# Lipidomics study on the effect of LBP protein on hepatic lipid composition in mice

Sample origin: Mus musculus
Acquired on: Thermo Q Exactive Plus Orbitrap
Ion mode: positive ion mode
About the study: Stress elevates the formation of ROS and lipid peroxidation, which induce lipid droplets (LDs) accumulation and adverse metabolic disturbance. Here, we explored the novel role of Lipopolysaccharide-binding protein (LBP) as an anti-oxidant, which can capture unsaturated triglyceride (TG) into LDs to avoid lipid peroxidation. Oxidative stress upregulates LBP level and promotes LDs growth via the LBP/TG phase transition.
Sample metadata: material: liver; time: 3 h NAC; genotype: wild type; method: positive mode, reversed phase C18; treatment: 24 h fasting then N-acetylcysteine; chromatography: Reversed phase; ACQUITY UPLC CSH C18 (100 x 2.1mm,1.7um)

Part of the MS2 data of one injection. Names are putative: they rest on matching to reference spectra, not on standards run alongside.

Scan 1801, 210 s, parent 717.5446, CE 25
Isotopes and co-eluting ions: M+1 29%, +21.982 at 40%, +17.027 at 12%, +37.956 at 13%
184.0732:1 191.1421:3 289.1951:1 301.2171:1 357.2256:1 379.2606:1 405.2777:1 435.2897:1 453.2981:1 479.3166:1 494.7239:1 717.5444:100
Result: Unknown.

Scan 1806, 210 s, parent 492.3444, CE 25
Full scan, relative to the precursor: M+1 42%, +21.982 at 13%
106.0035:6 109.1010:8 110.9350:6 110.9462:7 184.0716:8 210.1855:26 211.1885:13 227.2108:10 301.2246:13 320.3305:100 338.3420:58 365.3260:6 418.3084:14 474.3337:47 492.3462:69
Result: Composition C25H51NO6P+; not identified further. Class: Glycerophospholipids.
Peak formulas, by exact mass: 492.3462 = C25H51NO6P+ precursor | 474.3337 = C25H49NO5P+ (loss of H2O) | 418.3084 = C22H45NO4P+ (loss of C3H6O2) | 338.3420 = C22H44NO+ | 320.3305 = C22H42N+ | 210.1855 = C13H24NO+ | 109.1010 = C8H13+

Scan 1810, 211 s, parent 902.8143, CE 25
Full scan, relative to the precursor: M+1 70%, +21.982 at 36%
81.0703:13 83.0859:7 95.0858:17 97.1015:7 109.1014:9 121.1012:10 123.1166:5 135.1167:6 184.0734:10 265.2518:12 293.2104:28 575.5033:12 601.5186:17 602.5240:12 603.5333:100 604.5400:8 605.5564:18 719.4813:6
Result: Level 3: TG 54:3 | C57H104O6 | [M+NH4]+.
Peak formulas, by exact mass: 603.5333 = C39H71O4+ | 601.5186 = C39H69O4+ | 575.5033 = C37H67O4+ | 293.2104 = C18H29O3+ | 135.1167 = C10H15+ | 123.1166 = C9H15+ | 121.1012 = C9H13+ | 109.1014 = C8H13+ | 97.1015 = C7H13+ | 95.0858 = C7H11+ | 83.0859 = C6H11+ | 81.0703 = C6H9+

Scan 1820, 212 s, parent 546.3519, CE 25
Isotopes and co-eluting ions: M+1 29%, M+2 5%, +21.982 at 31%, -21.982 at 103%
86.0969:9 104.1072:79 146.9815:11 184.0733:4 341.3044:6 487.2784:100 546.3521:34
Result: [M+Na]+ of LPC 18:0, C26H54NO7P; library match, given at the level the spectrum supports. Compound class: lysophosphatidylcholine.
Peak formulas, by exact mass: 546.3521 = C26H54NNaO7P+ precursor | 487.2784 = C23H45NaO7P+ (loss of C3H9N) | 341.3044 = C21H41O3+ | 146.9815 = C2H5NaO4P+ | 104.1072 = C5H14NO+ | 86.0969 = C5H12N+

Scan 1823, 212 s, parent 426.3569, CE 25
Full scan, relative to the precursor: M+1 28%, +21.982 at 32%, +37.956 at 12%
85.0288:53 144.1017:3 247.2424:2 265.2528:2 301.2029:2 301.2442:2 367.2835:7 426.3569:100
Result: Composition C25H48NO4+; not identified further. Class: Fatty Acyls.
Peak formulas, by exact mass: 426.3569 = C25H48NO4+ precursor | 367.2835 = C22H39O4+ (loss of C3H9N) | 144.1017 = C7H14NO2+ | 85.0288 = C4H5O2+

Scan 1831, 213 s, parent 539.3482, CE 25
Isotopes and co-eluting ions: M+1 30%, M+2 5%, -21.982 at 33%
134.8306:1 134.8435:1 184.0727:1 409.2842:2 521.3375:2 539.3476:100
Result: Not annotated.

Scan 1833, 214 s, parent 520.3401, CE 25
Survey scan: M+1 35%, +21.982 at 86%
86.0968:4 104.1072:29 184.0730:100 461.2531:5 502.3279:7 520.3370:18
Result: Fragments are those of a lysophosphatidylcholine. Mass fits LPC 18:2, C26H50NO7P, as [M+H]+.
Peak formulas, by exact mass: 520.3370 = C26H51NO7P+ precursor | 502.3279 = C26H49NO6P+ (loss of H2O) | 184.0730 = C5H15NO4P+ | 104.1072 = C5H14NO+ | 86.0968 = C5H12N+

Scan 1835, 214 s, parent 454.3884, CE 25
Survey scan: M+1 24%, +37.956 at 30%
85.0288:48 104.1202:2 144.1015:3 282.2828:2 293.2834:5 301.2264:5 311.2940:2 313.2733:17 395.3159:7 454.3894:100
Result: Level 3: CAR 20:1 | C27H51NO4 | [M+H]+.
Peak formulas, by exact mass: 454.3894 = C27H52NO4+ precursor | 395.3159 = C24H43O4+ (loss of C3H9N) | 313.2733 = C19H37O3+ | 311.2940 = C20H39O2+ | 293.2834 = C20H37O+ | 144.1015 = C7H14NO2+ | 85.0288 = C4H5O2+

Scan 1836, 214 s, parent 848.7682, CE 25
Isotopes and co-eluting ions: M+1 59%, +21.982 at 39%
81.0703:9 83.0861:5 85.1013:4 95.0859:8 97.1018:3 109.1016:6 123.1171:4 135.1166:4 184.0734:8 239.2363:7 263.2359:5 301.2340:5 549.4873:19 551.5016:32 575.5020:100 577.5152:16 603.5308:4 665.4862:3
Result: Level 3: TG 50:2 | C53H98O6 | [M+NH4]+. Only the total of carbons and double bonds is known.
Peak formulas, by exact mass: 575.5020 = C37H67O4+ | 549.4873 = C35H65O4+ | 239.2363 = C16H31O+ | 109.1016 = C8H13+ | 95.0859 = C7H11+ | 83.0861 = C6H11+ | 81.0703 = C6H9+

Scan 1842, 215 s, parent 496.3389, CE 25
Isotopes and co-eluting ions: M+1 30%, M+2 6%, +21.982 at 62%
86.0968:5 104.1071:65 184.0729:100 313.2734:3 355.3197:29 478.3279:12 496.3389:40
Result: Composition C24H51NO7P+; not identified further. Class: Glycerophospholipids.
Peak formulas, by exact mass: 496.3389 = C24H51NO7P+ precursor | 478.3279 = C24H49NO6P+ (loss of H2O) | 355.3197 = C22H43O3+ | 184.0729 = C5H15NO4P+ | 104.1071 = C5H14NO+ | 86.0968 = C5H12N+

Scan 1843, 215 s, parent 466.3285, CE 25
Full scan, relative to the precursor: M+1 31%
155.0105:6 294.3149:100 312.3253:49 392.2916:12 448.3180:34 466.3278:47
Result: C23H49NO6P+; most likely C23H48NO6P as [M+H]+. No structure assigned. Class: Glycerophospholipids.
Peak formulas, by exact mass: 466.3278 = C23H49NO6P+ precursor | 448.3180 = C23H47NO5P+ (loss of H2O) | 392.2916 = C20H43NO4P+ (loss of C3H6O2) | 312.3253 = C20H42NO+ | 294.3149 = C20H40N+ | 155.0105 = C3H8O5P+

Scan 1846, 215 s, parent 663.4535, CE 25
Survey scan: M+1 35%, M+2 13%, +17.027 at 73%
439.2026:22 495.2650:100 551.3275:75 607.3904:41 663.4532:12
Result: C42H63O4P, seen as [M+H]+. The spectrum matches Tris(2,4-di-tert-butylphenyl)phosphate, CC(C)(C)c1ccc(OP(=O)(Oc2ccc(C(C)(C)C)cc2C(C)(C)C)Oc2ccc(C(C)(C)C)cc2C(C)(C)C)c(C(C)(C)C)c1 (MSI level 2). Compound class: Organic acids and derivatives / Organic phosphoric acids and derivatives.
Peak formulas, by exact mass: 663.4532 = C42H64O4P+ precursor | 607.3904 = C38H56O4P+ (loss of C4H8) | 551.3275 = C34H48O4P+ | 495.2650 = C30H40O4P+ | 439.2026 = C26H32O4P+

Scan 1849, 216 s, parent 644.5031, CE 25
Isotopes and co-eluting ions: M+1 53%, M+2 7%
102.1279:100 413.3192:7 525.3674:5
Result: Unassigned.

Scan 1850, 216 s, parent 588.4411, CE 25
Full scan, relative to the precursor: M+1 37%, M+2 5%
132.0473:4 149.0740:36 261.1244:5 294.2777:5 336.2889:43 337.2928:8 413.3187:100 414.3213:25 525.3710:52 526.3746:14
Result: Unassigned.

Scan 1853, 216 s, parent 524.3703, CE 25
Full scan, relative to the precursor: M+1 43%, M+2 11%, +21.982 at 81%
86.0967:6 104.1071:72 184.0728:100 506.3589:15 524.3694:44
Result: [M+H]+ of LPC 18:0, C26H54NO7P (rule-based lipid annotation).
Peak formulas, by exact mass: 524.3694 = C26H55NO7P+ precursor | 184.0728 = C5H15NO4P+ | 104.1071 = C5H14NO+ | 86.0967 = C5H12N+

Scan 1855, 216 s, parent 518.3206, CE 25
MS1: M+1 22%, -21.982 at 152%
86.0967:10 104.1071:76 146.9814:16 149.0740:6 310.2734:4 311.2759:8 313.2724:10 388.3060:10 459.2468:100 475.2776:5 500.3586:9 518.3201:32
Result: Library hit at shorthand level: LPC 16:0 | C24H50NO7P | [M+Na]+. The spectrum gives chain length, not branching or attachment site. Class: lysophosphatidylcholine.
Peak formulas, by exact mass: 518.3201 = C24H50NNaO7P+ precursor | 146.9814 = C2H5NaO4P+ | 104.1071 = C5H14NO+ | 86.0967 = C5H12N+

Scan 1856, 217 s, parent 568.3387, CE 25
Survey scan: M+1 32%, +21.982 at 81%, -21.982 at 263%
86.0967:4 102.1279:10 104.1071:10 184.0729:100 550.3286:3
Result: Lipid: LPC 22:6 (C30H50NO7P, [M+H]+). The chain is known only by its carbons and double bonds.
Peak formulas, by exact mass: 184.0729 = C5H15NO4P+ | 104.1071 = C5H14NO+ | 102.1279 = C6H16N+ | 86.0967 = C5H12N+

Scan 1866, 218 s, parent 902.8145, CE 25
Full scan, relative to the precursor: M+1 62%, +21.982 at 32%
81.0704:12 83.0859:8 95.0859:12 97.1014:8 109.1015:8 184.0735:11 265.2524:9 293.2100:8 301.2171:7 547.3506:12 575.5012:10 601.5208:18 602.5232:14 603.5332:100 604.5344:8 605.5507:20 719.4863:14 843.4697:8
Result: [M+NH4]+ of TG 54:3, C57H104O6 (rule-based lipid annotation).
Peak formulas, by exact mass: 605.5507 = C39H73O4+ | 603.5332 = C39H71O4+ | 601.5208 = C39H69O4+ | 301.2171 = C20H29O2+ | 265.2524 = C18H33O+ | 109.1015 = C8H13+ | 97.1014 = C7H13+ | 95.0859 = C7H11+ | 83.0859 = C6H11+ | 81.0704 = C6H9+

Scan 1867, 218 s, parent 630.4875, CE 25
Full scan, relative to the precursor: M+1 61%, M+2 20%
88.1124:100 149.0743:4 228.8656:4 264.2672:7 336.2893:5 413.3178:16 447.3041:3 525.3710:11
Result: No confident match or formula.

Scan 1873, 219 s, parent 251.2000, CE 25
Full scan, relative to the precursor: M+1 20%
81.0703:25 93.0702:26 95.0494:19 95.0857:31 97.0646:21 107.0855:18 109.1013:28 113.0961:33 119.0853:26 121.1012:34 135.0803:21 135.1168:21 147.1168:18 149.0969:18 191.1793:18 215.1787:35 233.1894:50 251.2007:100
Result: Composition C16H27O2+; not identified further.
Peak formulas, by exact mass: 251.2007 = C16H27O2+ precursor | 233.1894 = C16H25O+ (loss of H2O) | 191.1793 = C14H23+ (loss of C2H4O2) | 149.0969 = C10H13O+ | 147.1168 = C11H15+ | 135.1168 = C10H15+ | 135.0803 = C9H11O+ | 121.1012 = C9H13+ | 119.0853 = C9H11+ | 113.0961 = C7H13O+ | 109.1013 = C8H13+ | 107.0855 = C8H11+ | 97.0646 = C6H9O+ | 95.0857 = C7H11+ | 95.0494 = C6H7O+ | 93.0702 = C7H9+ | 81.0703 = C6H9+

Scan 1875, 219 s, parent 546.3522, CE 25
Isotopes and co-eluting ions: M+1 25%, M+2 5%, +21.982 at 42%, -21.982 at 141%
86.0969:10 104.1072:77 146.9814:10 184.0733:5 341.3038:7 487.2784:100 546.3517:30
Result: [M+Na]+ of LPC 18:0, C26H54NO7P; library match, given at the level the spectrum supports. The spectrum gives chain length, not branching or attachment site. (lysophosphatidylcholine).
Peak formulas, by exact mass: 546.3517 = C26H54NNaO7P+ precursor | 487.2784 = C23H45NaO7P+ (loss of C3H9N) | 146.9814 = C2H5NaO4P+ | 104.1072 = C5H14NO+ | 86.0969 = C5H12N+

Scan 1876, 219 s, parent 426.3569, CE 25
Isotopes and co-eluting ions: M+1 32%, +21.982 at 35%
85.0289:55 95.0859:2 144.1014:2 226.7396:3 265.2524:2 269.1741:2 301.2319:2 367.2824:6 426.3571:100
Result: Composition C25H48NO4+; not identified further. Class: Fatty Acyls.
Peak formulas, by exact mass: 426.3571 = C25H48NO4+ precursor | 85.0289 = C4H5O2+

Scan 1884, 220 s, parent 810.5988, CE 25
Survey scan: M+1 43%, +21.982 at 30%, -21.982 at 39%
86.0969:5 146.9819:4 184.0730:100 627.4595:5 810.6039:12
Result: C46H85NO8P+; most likely C46H84NO8P as [M+H]+. No structure assigned. Class: Glycerophospholipids.
Peak formulas, by exact mass: 810.6039 = C46H85NO8P+ precursor | 184.0730 = C5H15NO4P+ | 86.0969 = C5H12N+

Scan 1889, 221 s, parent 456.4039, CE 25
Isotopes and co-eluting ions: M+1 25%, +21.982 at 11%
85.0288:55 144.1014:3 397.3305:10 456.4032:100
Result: Lipid: CAR 20:0 (C27H53NO4, [M+H]+).
Peak formulas, by exact mass: 456.4032 = C27H54NO4+ precursor | 397.3305 = C24H45O4+ (loss of C3H9N) | 144.1014 = C7H14NO2+ | 85.0288 = C4H5O2+

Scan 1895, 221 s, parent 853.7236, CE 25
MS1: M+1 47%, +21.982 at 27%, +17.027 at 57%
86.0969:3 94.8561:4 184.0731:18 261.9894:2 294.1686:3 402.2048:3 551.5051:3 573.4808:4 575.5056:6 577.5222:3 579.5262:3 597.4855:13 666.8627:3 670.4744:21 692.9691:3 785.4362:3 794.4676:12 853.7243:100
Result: No annotation.

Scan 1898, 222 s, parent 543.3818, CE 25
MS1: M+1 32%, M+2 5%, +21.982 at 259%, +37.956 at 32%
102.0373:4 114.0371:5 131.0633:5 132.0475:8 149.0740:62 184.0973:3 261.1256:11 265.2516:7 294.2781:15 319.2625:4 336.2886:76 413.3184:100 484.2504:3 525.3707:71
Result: C29H55N2O5S+; most likely C29H54N2O5S as [M+H]+. No structure assigned. Class: Fatty Acyls.
Peak formulas, by exact mass: 525.3707 = C29H53N2O4S+ (loss of H2O) | 413.3184 = C26H41N2O2+ | 319.2625 = C21H35O2+ | 149.0740 = C5H13N2OS+ | 132.0475 = C5H10NOS+ | 131.0633 = C5H11N2S+ | 114.0371 = C5H8NS+ | 102.0373 = C4H8NS+
Candidates for C29H54N2O5S [M+H]+, with the chance of each: CCCCCCCCC=CCCCCCCCC(=O)SCCNC(=O)CCNC(=O)C(O)C(C)(C)CO (in silico) 17% | other 83%

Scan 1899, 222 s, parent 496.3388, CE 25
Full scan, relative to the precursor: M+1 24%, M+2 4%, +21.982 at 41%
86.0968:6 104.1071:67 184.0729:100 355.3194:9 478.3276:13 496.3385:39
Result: Composition C24H51NO7P+; not identified further. Class: Glycerophospholipids.
Peak formulas, by exact mass: 496.3385 = C24H51NO7P+ precursor | 184.0729 = C5H15NO4P+ | 104.1071 = C5H14NO+ | 86.0968 = C5H12N+

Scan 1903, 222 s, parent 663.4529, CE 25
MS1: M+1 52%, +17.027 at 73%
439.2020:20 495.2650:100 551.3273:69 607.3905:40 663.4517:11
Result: Neutral formula C42H63O4P ([M+H]+); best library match Tris(2,4-di-tert-butylphenyl)phosphate, SMILES CC(C)(C)c1ccc(OP(=O)(Oc2ccc(C(C)(C)C)cc2C(C)(C)C)Oc2ccc(C(C)(C)C)cc2C(C)(C)C)c(C(C)(C)C)c1. Class: Organic acids and derivatives / Organic phosphoric acids and derivatives.
Peak formulas, by exact mass: 663.4517 = C42H64O4P+ precursor | 607.3905 = C38H56O4P+ (loss of C4H8) | 551.3273 = C34H48O4P+ | 495.2650 = C30H40O4P+ | 439.2020 = C26H32O4P+

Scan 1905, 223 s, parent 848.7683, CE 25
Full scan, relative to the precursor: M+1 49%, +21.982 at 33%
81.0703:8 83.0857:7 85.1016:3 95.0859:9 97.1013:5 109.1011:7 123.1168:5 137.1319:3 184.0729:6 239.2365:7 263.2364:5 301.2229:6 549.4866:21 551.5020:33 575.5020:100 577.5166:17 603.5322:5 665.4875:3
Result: Level 3: TG 50:2 | C53H98O6 | [M+NH4]+.
Peak formulas, by exact mass: 575.5020 = C37H67O4+ | 551.5020 = C35H67O4+ | 549.4866 = C35H65O4+ | 263.2364 = C18H31O+ | 239.2365 = C16H31O+ | 123.1168 = C9H15+ | 109.1011 = C8H13+ | 97.1013 = C7H13+ | 95.0859 = C7H11+ | 83.0857 = C6H11+ | 81.0703 = C6H9+
